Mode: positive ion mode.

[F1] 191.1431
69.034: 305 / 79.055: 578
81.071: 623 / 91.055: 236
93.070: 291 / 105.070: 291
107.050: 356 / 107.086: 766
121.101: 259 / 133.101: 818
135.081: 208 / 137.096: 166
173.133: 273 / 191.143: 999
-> Composition C13H19O+; not identified further. Energy setting: 27.5.
Annotated peaks: 191.143: C13H19O+ precursor | 173.133: C13H17+ | 137.096: C9H13O+ | 135.081: C9H11O+ | 133.101: C10H13+ | 121.101: C9H13+ | 107.086: C8H11+ | 107.050: C7H7O+ | 105.070: C8H9+ | 93.070: C7H9+ | 91.055: C7H7+ | 81.071: C6H9+ | 79.055: C6H7+ | 69.034: C4H5O+

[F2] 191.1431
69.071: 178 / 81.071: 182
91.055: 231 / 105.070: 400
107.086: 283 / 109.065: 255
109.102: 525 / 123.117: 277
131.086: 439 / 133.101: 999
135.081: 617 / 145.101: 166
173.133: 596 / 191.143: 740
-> Composition C13H19O+; not identified further. Energy setting: 27.5.
Annotated peaks: 191.143: C13H19O+ precursor | 173.133: C13H17+ | 145.101: C11H13+ | 135.081: C9H11O+ | 133.101: C10H13+ | 131.086: C10H11+ | 123.117: C9H15+ | 109.102: C8H13+ | 109.065: C7H9O+ | 107.086: C8H11+ | 105.070: C8H9+ | 91.055: C7H7+ | 81.071: C6H9+ | 69.071: C5H9+

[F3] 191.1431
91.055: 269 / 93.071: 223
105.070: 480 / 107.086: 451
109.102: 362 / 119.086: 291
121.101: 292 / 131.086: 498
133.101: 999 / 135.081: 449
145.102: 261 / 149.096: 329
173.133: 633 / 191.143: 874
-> Level 3: related to the [M+H-2H2O]+ ion of Dihydrojasmonic Acid, CCCCCC1C(=O)CCC1CC(=O)O, with +CH2 (+14.0157 Da). That gives C13H19O+. Likely change: one more CH2 (methylated form or homolog). The scaffold is a hypothesis. Energy setting: 27.5.
Annotated peaks: 191.143: C13H19O+ precursor | 173.133: C13H17+ | 149.096: C10H13O+ | 145.102: C11H13+ | 135.081: C9H11O+ | 133.101: C10H13+ | 131.086: C10H11+ | 121.101: C9H13+ | 119.086: C9H11+ | 109.102: C8H13+ | 107.086: C8H11+ | 105.070: C8H9+ | 93.071: C7H9+ | 91.055: C7H7+

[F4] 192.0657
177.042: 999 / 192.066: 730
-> Likely formula C10H9NO3 ([M+H]+, ion C10H10NO3+). Energy setting: 27.5.
Structure candidates for C10H9NO3 [M+H]+, most likely first: 3-hydroxy-4-methoxy-1H-quinolin-2-one, COc1c(O)c(=O)[nH]c2ccccc12: 13% | 7-hydroxy-6-methoxy-1H-quinolin-2-one, COc1cc2ccc(O)nc2cc1O: 11% | 4-hydroxy-3-methoxy-1H-quinolin-2-one, COc1c(O)c2ccccc2[nH]c1=O: 6% | 8-hydroxy-4-methoxy-1H-quinolin-2-one, COc1cc(O)nc2c(O)cccc12 (in silico): 5% | other: 65%
Annotated peaks: 192.066: C10H10NO3+ precursor | 177.042: C9H7NO3+•

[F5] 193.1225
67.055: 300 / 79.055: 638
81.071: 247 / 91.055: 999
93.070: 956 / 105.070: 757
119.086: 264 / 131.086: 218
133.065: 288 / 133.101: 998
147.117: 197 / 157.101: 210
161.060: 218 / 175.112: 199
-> Composition C12H17O2+; not identified further. Energy setting: 27.5.
Annotated peaks: 175.112: C12H15O+ | 157.101: C12H13+ | 147.117: C11H15+ | 133.101: C10H13+ | 133.065: C9H9O+ | 131.086: C10H11+ | 119.086: C9H11+ | 105.070: C8H9+ | 93.070: C7H9+ | 91.055: C7H7+ | 81.071: C6H9+ | 79.055: C6H7+ | 67.055: C5H7+

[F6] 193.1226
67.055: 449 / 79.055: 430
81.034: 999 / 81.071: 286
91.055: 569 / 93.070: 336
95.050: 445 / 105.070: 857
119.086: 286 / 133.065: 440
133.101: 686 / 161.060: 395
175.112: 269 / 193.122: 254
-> Composition C12H17O2+; not identified further. Energy setting: 27.5.
Annotated peaks: 193.122: C12H17O2+ precursor | 175.112: C12H15O+ | 133.101: C10H13+ | 133.065: C9H9O+ | 119.086: C9H11+ | 105.070: C8H9+ | 95.050: C6H7O+ | 93.070: C7H9+ | 91.055: C7H7+ | 81.071: C6H9+ | 81.034: C5H5O+ | 79.055: C6H7+ | 67.055: C5H7+

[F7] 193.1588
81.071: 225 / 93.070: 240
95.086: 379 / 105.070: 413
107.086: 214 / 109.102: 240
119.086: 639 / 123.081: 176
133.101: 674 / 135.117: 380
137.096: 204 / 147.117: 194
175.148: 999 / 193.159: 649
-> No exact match. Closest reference: 12-Hydroxy lauric acid, O=C(O)CCCCCCCCCCCO ([M+H-2H2O]+ 181.1587), shifted by +12.0000 (+C). That gives C13H21O+. Energy setting: 27.5.
Annotated peaks: 193.159: C13H21O+ precursor | 175.148: C13H19+ | 147.117: C11H15+ | 137.096: C9H13O+ | 135.117: C10H15+ | 133.101: C10H13+ | 123.081: C8H11O+ | 119.086: C9H11+ | 109.102: C8H13+ | 107.086: C8H11+ | 105.070: C8H9+ | 95.086: C7H11+ | 93.070: C7H9+ | 81.071: C6H9+

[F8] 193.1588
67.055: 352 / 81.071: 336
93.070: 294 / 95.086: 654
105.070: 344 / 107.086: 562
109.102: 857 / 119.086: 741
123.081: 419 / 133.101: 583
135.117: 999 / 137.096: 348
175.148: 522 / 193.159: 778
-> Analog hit: 12-Hydroxy lauric acid | O=C(O)CCCCCCCCCCCO | [M+H-2H2O]+ | delta +12.0000 | +C. That gives C13H21O+. Treat the relationship as a lead only. Energy setting: 27.5.
Annotated peaks: 193.159: C13H21O+ precursor | 175.148: C13H19+ | 137.096: C9H13O+ | 135.117: C10H15+ | 133.101: C10H13+ | 123.081: C8H11O+ | 119.086: C9H11+ | 109.102: C8H13+ | 107.086: C8H11+ | 105.070: C8H9+ | 95.086: C7H11+ | 93.070: C7H9+ | 81.071: C6H9+ | 67.055: C5H7+

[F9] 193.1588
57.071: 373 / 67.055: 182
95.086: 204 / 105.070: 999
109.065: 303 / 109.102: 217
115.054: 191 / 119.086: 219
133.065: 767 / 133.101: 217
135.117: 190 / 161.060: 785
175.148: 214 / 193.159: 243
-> Composition C13H21O+; not identified further. Energy setting: 27.5.
Annotated peaks: 193.159: C13H21O+ precursor | 175.148: C13H19+ | 135.117: C10H15+ | 133.101: C10H13+ | 119.086: C9H11+ | 109.102: C8H13+ | 109.065: C7H9O+ | 105.070: C8H9+ | 95.086: C7H11+ | 67.055: C5H7+ | 57.071: C4H9+

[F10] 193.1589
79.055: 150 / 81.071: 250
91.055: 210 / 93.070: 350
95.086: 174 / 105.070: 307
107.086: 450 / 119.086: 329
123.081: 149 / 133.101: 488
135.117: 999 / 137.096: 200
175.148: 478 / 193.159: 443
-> Likely formula C13H20O ([M+H]+, ion C13H21O+). Energy setting: 27.5.
Structure candidates for C13H20O [M+H]+, most likely first: Ionone, CC(=O)C=CC1C(C)=CCCC1(C)C: 9% | 1-(3-methyl-6-prop-1-en-2-ylcyclohex-2-en-1-yl)propan-2-one, C=C(C)C1CCC(C)=CC1CC(C)=O: 5% | pseudoionone, CC(=O)C=CC=C(C)CCC=C(C)C: 4% | other: 82%
Annotated peaks: 193.159: C13H21O+ precursor | 175.148: C13H19+ | 137.096: C9H13O+ | 135.117: C10H15+ | 133.101: C10H13+ | 123.081: C8H11O+ | 119.086: C9H11+ | 107.086: C8H11+ | 105.070: C8H9+ | 95.086: C7H11+ | 93.070: C7H9+ | 91.055: C7H7+ | 81.071: C6H9+ | 79.055: C6H7+

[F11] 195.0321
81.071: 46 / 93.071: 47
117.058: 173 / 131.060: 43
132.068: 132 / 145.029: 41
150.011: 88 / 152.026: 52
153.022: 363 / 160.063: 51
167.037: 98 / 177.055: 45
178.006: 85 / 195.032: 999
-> Likely formula C9H7ClN2O ([M+H]+, ion C9H8ClN2O+). Energy setting: 27.5.
Structure candidates for C9H7ClN2O [M+H]+, most likely first: 2-(4-chlorophenyl)-1H-pyrazol-5-one, O=c1ccn(-c2ccc(Cl)cc2)[nH]1: 33% | 2-(3-chlorophenyl)-1H-pyrazol-5-one, O=c1ccn(-c2cccc(Cl)c2)[nH]1: 10% | other: 57%
Annotated peaks: 195.032: C9H8ClN2O+ precursor | 178.006: C9H5ClNO+ | 167.037: C8H8ClN2+ | 160.063: C9H8N2O+• | 153.022: C7H6ClN2+ | 152.026: C8H7ClN+ | 150.011: C8H5ClN+ | 132.068: C8H8N2+• | 131.060: C8H7N2+ | 117.058: C8H7N+•

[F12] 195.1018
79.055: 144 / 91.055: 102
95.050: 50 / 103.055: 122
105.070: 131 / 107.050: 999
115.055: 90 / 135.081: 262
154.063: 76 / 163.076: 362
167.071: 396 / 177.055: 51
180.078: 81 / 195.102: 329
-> Composition C11H15O3+; not identified further. Energy setting: 27.5.
Structure candidates for C11H14O3 [M+H]+, most likely first: 2,6-Dimethoxy-4-(1-propenyl)phenol, CC=Cc1cc(OC)c(O)c(OC)c1: 16% | other: 84%
Annotated peaks: 195.102: C11H15O3+ precursor | 167.071: C9H11O3+ | 163.076: C10H11O2+ | 135.081: C9H11O+ | 115.055: C9H7+ | 107.050: C7H7O+ | 105.070: C8H9+ | 103.055: C8H7+ | 95.050: C6H7O+ | 91.055: C7H7+ | 79.055: C6H7+

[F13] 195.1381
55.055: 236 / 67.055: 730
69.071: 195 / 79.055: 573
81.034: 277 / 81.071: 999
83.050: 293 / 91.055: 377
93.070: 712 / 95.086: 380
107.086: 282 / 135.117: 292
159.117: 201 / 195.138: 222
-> Composition C12H19O2+; not identified further. Energy setting: 27.5.
Annotated peaks: 195.138: C12H19O2+ precursor | 159.117: C12H15+ | 135.117: C10H15+ | 107.086: C8H11+ | 95.086: C7H11+ | 93.070: C7H9+ | 91.055: C7H7+ | 83.050: C5H7O+ | 81.071: C6H9+ | 81.034: C5H5O+ | 79.055: C6H7+ | 69.071: C5H9+ | 67.055: C5H7+ | 55.055: C4H7+

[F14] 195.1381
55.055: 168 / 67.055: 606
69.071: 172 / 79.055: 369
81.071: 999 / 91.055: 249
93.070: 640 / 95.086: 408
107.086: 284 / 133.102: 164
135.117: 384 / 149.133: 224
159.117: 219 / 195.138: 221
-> Composition C12H19O2+; not identified further. Energy setting: 27.5.
Annotated peaks: 195.138: C12H19O2+ precursor | 159.117: C12H15+ | 149.133: C11H17+ | 135.117: C10H15+ | 133.102: C10H13+ | 107.086: C8H11+ | 95.086: C7H11+ | 93.070: C7H9+ | 91.055: C7H7+ | 81.071: C6H9+ | 79.055: C6H7+ | 69.071: C5H9+ | 67.055: C5H7+ | 55.055: C4H7+

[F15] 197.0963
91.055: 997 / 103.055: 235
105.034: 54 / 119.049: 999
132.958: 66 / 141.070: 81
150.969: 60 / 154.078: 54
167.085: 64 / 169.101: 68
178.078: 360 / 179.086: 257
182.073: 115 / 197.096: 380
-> Composition C14H13O+; not identified further. Energy setting: 27.5.
Structure candidates for C14H12O [M+H]+, most likely first: stilben-4-ol, Oc1ccc(C=Cc2ccccc2)cc1: 16% | 2-[(E)-2-phenylethenyl]phenol, Oc1ccccc1C=Cc1ccccc1: 5% | 3-[(E)-2-phenylethenyl]phenol, Oc1cccc(C=Cc2ccccc2)c1: 3% | other: 76%
Annotated peaks: 197.096: C14H13O+ precursor | 182.073: C13H10O+• | 179.086: C14H11+ | 178.078: C14H10+• | 169.101: C13H13+ | 167.085: C13H11+ | 141.070: C11H9+ | 119.049: C8H7O+ | 105.034: C7H5O+ | 103.055: C8H7+ | 91.055: C7H7+

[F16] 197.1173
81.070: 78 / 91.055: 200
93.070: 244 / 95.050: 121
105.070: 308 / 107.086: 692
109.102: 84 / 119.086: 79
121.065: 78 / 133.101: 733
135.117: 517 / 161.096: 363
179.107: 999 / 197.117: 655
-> [M+H]+, C11H16O3, CC1(C)CC(O)CC2(C)OC(=O)C=C12, Loliolide [level 2]. Energy setting: 27.5.
Annotated peaks: 197.117: C11H17O3+ precursor | 179.107: C11H15O2+ | 161.096: C11H13O+ | 135.117: C10H15+ | 133.101: C10H13+ | 121.065: C8H9O+ | 119.086: C9H11+ | 109.102: C8H13+ | 107.086: C8H11+ | 105.070: C8H9+ | 95.050: C6H7O+ | 93.070: C7H9+ | 91.055: C7H7+ | 81.070: C6H9+

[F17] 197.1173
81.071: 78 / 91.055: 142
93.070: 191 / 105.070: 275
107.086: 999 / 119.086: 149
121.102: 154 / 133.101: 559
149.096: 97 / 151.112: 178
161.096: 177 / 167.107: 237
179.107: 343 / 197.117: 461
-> [M+H]+ of C11H16O3. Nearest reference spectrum Loliolide, CC1(C)CC(O)CC2(C)OC(=O)C=C12; the fit is partial, so an isomer is as likely. Energy setting: 27.5.
Annotated peaks: 197.117: C11H17O3+ precursor | 179.107: C11H15O2+ | 161.096: C11H13O+ | 151.112: C10H15O+ | 133.101: C10H13+ | 119.086: C9H11+ | 107.086: C8H11+ | 105.070: C8H9+ | 93.070: C7H9+ | 91.055: C7H7+ | 81.071: C6H9+

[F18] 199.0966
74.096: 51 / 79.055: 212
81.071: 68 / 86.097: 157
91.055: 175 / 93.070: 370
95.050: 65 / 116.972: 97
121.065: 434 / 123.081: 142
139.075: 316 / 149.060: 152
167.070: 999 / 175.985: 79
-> C10H15O4+ fits the precursor and fragments; [M+H]+ of C10H14O4. Structure not assigned. Energy setting: 27.5.
Annotated peaks: 167.070: C9H11O3+ | 149.060: C9H9O2+ | 139.075: C8H11O2+ | 123.081: C8H11O+ | 121.065: C8H9O+ | 95.050: C6H7O+ | 93.070: C7H9+ | 91.055: C7H7+ | 81.071: C6H9+ | 79.055: C6H7+

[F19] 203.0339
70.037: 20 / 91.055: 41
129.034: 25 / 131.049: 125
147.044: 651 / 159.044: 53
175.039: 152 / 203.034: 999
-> Likely formula C11H6O4 ([M+H]+, ion C11H7O4+). Likely class: Coumarins and derivatives. Energy setting: 27.5.
Structure candidates for C11H6O4 [M+H]+, most likely first: Xanthotoxol, O=c1ccc2cc3ccoc3c(O)c2o1: 30% | Bergaptol, O=c1ccc2c(O)c3ccoc3cc2o1: 8% | other: 62%
Annotated peaks: 203.034: C11H7O4+ precursor | 175.039: C10H7O3+ | 159.044: C10H7O2+ | 147.044: C9H7O2+ | 131.049: C9H7O+

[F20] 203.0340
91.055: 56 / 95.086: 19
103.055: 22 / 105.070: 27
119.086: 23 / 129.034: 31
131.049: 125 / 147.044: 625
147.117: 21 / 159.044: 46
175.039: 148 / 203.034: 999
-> Likely formula C11H6O4 ([M+H]+, ion C11H7O4+). Likely class: Coumarins and derivatives. Energy setting: 27.5.
Structure candidates for C11H6O4 [M+H]+, most likely first: Xanthotoxol, O=c1ccc2cc3ccoc3c(O)c2o1: 30% | Bergaptol, O=c1ccc2c(O)c3ccoc3cc2o1: 8% | other: 62%
Annotated peaks: 203.034: C11H7O4+ precursor | 175.039: C10H7O3+ | 159.044: C10H7O2+ | 147.044: C9H7O2+ | 131.049: C9H7O+ | 129.034: C9H5O+

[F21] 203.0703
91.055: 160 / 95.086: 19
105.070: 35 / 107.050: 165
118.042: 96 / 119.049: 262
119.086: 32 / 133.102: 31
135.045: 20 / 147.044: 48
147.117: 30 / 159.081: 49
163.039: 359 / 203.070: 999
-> Composition C12H11O3+; not identified further. Likely class: Coumarins and derivatives. Energy setting: 27.5.
Annotated peaks: 203.070: C12H11O3+ precursor | 163.039: C9H7O3+ | 159.081: C11H11O+ | 147.044: C9H7O2+ | 135.045: C8H7O2+ | 119.086: C9H11+ | 119.049: C8H7O+ | 118.042: C8H6O+• | 107.050: C7H7O+ | 105.070: C8H9+ | 91.055: C7H7+

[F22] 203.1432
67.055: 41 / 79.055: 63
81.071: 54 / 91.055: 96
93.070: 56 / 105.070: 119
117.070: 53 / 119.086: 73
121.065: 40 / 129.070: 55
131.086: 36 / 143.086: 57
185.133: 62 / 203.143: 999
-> Composition C14H19O+; not identified further. Energy setting: 27.5.
Annotated peaks: 203.143: C14H19O+ precursor | 185.133: C14H17+ | 143.086: C11H11+ | 131.086: C10H11+ | 129.070: C10H9+ | 121.065: C8H9O+ | 119.086: C9H11+ | 117.070: C9H9+ | 105.070: C8H9+ | 93.070: C7H9+ | 91.055: C7H7+ | 81.071: C6H9+ | 79.055: C6H7+ | 67.055: C5H7+

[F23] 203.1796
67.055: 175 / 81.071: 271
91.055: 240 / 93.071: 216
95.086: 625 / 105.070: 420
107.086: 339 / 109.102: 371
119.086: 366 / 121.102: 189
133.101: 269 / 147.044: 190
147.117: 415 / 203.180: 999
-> Composition C15H23+; not identified further. Energy setting: 27.5.
Annotated peaks: 203.180: C15H23+ precursor | 147.117: C11H15+ | 133.101: C10H13+ | 121.102: C9H13+ | 119.086: C9H11+ | 109.102: C8H13+ | 107.086: C8H11+ | 105.070: C8H9+ | 95.086: C7H11+ | 93.071: C7H9+ | 91.055: C7H7+ | 81.071: C6H9+ | 67.055: C5H7+

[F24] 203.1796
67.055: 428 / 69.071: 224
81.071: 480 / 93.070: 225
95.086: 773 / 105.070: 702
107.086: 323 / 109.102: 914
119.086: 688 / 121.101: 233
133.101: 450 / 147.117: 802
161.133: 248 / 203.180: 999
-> Composition C15H23+; not identified further. Energy setting: 27.5.
Annotated peaks: 203.180: C15H23+ precursor | 161.133: C12H17+ | 147.117: C11H15+ | 133.101: C10H13+ | 121.101: C9H13+ | 119.086: C9H11+ | 109.102: C8H13+ | 107.086: C8H11+ | 105.070: C8H9+ | 95.086: C7H11+ | 93.070: C7H9+ | 81.071: C6H9+ | 69.071: C5H9+ | 67.055: C5H7+

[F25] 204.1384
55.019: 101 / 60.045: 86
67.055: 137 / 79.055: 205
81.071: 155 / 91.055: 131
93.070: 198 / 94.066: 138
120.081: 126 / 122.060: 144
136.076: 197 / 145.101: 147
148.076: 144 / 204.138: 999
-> Composition C13H18NO+; not identified further. Energy setting: 27.5.
Annotated peaks: 204.138: C13H18NO+ precursor | 148.076: C9H10NO+ | 145.101: C11H13+ | 136.076: C8H10NO+ | 122.060: C7H8NO+ | 120.081: C8H10N+ | 94.066: C6H8N+ | 93.070: C7H9+ | 91.055: C7H7+ | 81.071: C6H9+ | 79.055: C6H7+ | 67.055: C5H7+ | 60.045: C2H6NO+ | 55.019: C3H3O+

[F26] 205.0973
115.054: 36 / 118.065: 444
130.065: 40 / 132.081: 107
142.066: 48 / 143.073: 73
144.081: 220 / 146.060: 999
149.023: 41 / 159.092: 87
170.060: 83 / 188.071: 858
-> Level 2: Tryptophan | C11H12N2O2 | [M+H]+ | O=C(O)C(N)Cc1c[nH]c2ccccc12. Class: Organoheterocyclic compounds / Indoles and derivatives. Energy setting: 27.5.
Annotated peaks: 188.071: C11H10NO2+ | 170.060: C11H8NO+ | 159.092: C10H11N2+ tryptophan immonium | 146.060: C9H8NO+ | 144.081: C10H10N+ | 142.066: C10H8N+ | 132.081: C9H10N+ (*Cc1c[nH]c2ccccc12) | 130.065: C9H8N+ indolylmethyl (quinolinium) | 118.065: C8H8N+ (*c1c[nH]c2ccccc12) | 115.054: C9H7+

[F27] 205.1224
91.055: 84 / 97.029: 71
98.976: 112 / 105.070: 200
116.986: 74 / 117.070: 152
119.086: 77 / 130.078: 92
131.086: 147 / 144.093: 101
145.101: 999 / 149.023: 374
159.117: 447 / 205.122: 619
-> Composition C13H17O2+; not identified further. Energy setting: 27.5.
Annotated peaks: 205.122: C13H17O2+ precursor | 159.117: C12H15+ | 145.101: C11H13+ | 144.093: C11H12+• | 131.086: C10H11+ | 119.086: C9H11+ | 117.070: C9H9+ | 105.070: C8H9+ | 97.029: C5H5O2+ | 91.055: C7H7+

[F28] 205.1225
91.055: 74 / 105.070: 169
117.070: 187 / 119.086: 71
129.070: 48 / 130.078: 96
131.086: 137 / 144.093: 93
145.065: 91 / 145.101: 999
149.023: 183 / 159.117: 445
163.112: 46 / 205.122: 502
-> Composition C13H17O2+; not identified further. Energy setting: 27.5.
Annotated peaks: 205.122: C13H17O2+ precursor | 163.112: C11H15O+ | 159.117: C12H15+ | 145.101: C11H13+ | 145.065: C10H9O+ | 131.086: C10H11+ | 129.070: C10H9+ | 119.086: C9H11+ | 117.070: C9H9+ | 105.070: C8H9+ | 91.055: C7H7+

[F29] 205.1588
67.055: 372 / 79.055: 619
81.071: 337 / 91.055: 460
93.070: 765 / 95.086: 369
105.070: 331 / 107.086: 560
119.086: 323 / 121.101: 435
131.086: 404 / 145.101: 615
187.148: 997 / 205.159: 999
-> Composition C14H21O+; not identified further. Energy setting: 27.5.
Annotated peaks: 205.159: C14H21O+ precursor | 187.148: C14H19+ | 145.101: C11H13+ | 131.086: C10H11+ | 121.101: C9H13+ | 119.086: C9H11+ | 107.086: C8H11+ | 105.070: C8H9+ | 95.086: C7H11+ | 93.070: C7H9+ | 91.055: C7H7+ | 81.071: C6H9+ | 79.055: C6H7+ | 67.055: C5H7+

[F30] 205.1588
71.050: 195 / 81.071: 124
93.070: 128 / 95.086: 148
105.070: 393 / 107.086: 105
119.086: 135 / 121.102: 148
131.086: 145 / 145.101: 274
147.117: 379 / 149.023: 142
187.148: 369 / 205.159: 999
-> Composition C14H21O+; not identified further. Energy setting: 27.5.
Annotated peaks: 205.159: C14H21O+ precursor | 187.148: C14H19+ | 147.117: C11H15+ | 145.101: C11H13+ | 131.086: C10H11+ | 121.102: C9H13+ | 119.086: C9H11+ | 107.086: C8H11+ | 105.070: C8H9+ | 95.086: C7H11+ | 93.070: C7H9+ | 81.071: C6H9+ | 71.050: C4H7O+

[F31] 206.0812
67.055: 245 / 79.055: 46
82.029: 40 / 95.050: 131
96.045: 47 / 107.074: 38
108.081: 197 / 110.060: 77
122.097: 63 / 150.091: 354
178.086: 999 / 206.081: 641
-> Composition C11H12NO3+; not identified further. Energy setting: 27.5.
Annotated peaks: 206.081: C11H12NO3+ precursor | 178.086: C10H12NO2+ | 150.091: C9H12NO+ | 122.097: C8H12N+ | 110.060: C6H8NO+ | 108.081: C7H10N+ | 96.045: C5H6NO+ | 95.050: C6H7O+ | 82.029: C4H4NO+ | 79.055: C6H7+ | 67.055: C5H7+

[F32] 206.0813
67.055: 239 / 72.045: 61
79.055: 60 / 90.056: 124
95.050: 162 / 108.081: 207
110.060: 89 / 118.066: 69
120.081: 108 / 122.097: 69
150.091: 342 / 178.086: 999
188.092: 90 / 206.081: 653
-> Composition C11H12NO3+; not identified further. Energy setting: 27.5.
Annotated peaks: 206.081: C11H12NO3+ precursor | 178.086: C10H12NO2+ | 150.091: C9H12NO+ | 122.097: C8H12N+ | 120.081: C8H10N+ | 118.066: C8H8N+ | 110.060: C6H8NO+ | 108.081: C7H10N+ | 95.050: C6H7O+ | 90.056: C3H8NO2+ | 79.055: C6H7+ | 72.045: C3H6NO+ | 67.055: C5H7+

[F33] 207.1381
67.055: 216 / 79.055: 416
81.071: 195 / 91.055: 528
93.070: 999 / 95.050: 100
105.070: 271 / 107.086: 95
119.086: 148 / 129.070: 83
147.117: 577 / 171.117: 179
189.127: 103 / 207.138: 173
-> Composition C13H19O2+; not identified further. Energy setting: 27.5.
Annotated peaks: 207.138: C13H19O2+ precursor | 189.127: C13H17O+ | 171.117: C13H15+ | 147.117: C11H15+ | 129.070: C10H9+ | 119.086: C9H11+ | 107.086: C8H11+ | 105.070: C8H9+ | 95.050: C6H7O+ | 93.070: C7H9+ | 91.055: C7H7+ | 81.071: C6H9+ | 79.055: C6H7+ | 67.055: C5H7+

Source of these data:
Organism listed for the study: Bletilla striata
Acquired on: Q Exactive
Study: Reference metabolome of Bletilla striata, several tissues, redundant spectra removed
